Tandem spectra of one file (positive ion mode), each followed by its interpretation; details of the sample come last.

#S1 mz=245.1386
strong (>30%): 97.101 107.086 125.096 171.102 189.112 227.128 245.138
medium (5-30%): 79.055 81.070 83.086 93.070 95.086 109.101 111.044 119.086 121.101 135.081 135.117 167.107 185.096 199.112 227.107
Fragment formulas: 227.128 C12H19O4+, 189.112 C9H17O4+, 171.102 C9H15O3+, 125.096 C8H13O+, 107.086 C8H11+, 97.101 C7H13+. The ion is C12H21O5+. Elutes at 393 s.

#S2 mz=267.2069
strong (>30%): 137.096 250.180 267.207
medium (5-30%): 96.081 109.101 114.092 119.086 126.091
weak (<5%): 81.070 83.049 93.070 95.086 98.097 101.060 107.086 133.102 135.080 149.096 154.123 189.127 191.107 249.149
Main product ions: 250.180 C15H24NO2+, 137.096 C9H13O+, 126.091 C7H12NO+, 119.086 C9H11+, 114.092 C6H12NO+, 96.081 C6H10N+. The ion is C15H27N2O2+. Elutes at 403 s.

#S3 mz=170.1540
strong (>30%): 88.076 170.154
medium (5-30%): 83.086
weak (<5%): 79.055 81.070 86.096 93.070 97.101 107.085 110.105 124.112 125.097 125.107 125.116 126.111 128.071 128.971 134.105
Peaks explained: 88.076 C4H10NO+, 83.086 C6H11+. The ion is C10H20NO+. Elutes at 399 s.

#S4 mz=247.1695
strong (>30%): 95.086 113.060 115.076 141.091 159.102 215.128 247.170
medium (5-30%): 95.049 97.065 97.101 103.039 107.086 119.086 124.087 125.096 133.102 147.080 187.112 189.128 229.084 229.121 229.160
Peaks explained: 229.160 C16H21O+, 189.128 C13H17O+, 141.091 C8H13O2+, 115.076 C6H11O2+, 113.060 C6H9O2+, 95.086 C7H11+. The ion is C16H23O2+. Elutes at 396 s.

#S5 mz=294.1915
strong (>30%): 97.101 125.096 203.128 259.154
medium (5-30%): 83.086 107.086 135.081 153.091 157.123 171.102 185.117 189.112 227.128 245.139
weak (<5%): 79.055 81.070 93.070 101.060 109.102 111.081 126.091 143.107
C13H28NO6+; most likely C13H24O6 as [M+NH4]+. No structure assigned. Elutes at 393 s.
Possible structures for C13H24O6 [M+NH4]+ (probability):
9-O-(2,3-dihydroxypropyl) 1-O-methyl nonanedioate, COC(=O)CCCCCCCC(=O)OCC(O)CO (in silico): 9%
COC(=O)CCCCCCCC(=O)OC(CO)CO (in silico): 3%
not listed: 88%

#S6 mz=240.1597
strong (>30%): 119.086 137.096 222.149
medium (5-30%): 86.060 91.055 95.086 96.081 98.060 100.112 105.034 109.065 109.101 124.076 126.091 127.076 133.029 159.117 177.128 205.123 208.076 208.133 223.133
Assigned ions: 222.149 C13H20NO2+, 137.096 C9H13O+, 119.086 C9H11+. The ion is C13H22NO3+. Elutes at 396 s.

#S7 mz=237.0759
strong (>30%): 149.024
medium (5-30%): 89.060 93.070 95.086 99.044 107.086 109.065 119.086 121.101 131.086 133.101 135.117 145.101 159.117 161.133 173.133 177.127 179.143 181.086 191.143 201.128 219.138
Peaks explained: 149.024 C8H5O3+, 119.086 C9H11+, 99.044 C5H7O2+, 89.060 C4H9O2+. The ion is C12H13O5+. Elutes at 401 s.
Possible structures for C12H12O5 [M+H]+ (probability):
2-(2-ethenoxyethoxycarbonyl)benzoic acid, C=COCCOC(=O)c1ccccc1C(=O)O: 9%
O=C1OCCOCCOC(=O)c2ccccc21: 4%
not listed: 87%

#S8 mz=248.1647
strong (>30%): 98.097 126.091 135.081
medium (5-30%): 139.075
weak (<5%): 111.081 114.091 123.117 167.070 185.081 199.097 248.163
Main product ions: 139.075 C8H11O2+, 135.081 C9H11O+, 126.091 C7H12NO+, 98.097 C6H12N+. The ion is C15H22NO2+. Elutes at 405 s.

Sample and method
Source given for the study: environmental samples
Acquired on: Q Exactive
This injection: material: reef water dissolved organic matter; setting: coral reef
Study: Moorea2021 Diel PearlJam Recharge
Tags: Coral reefs, DOM
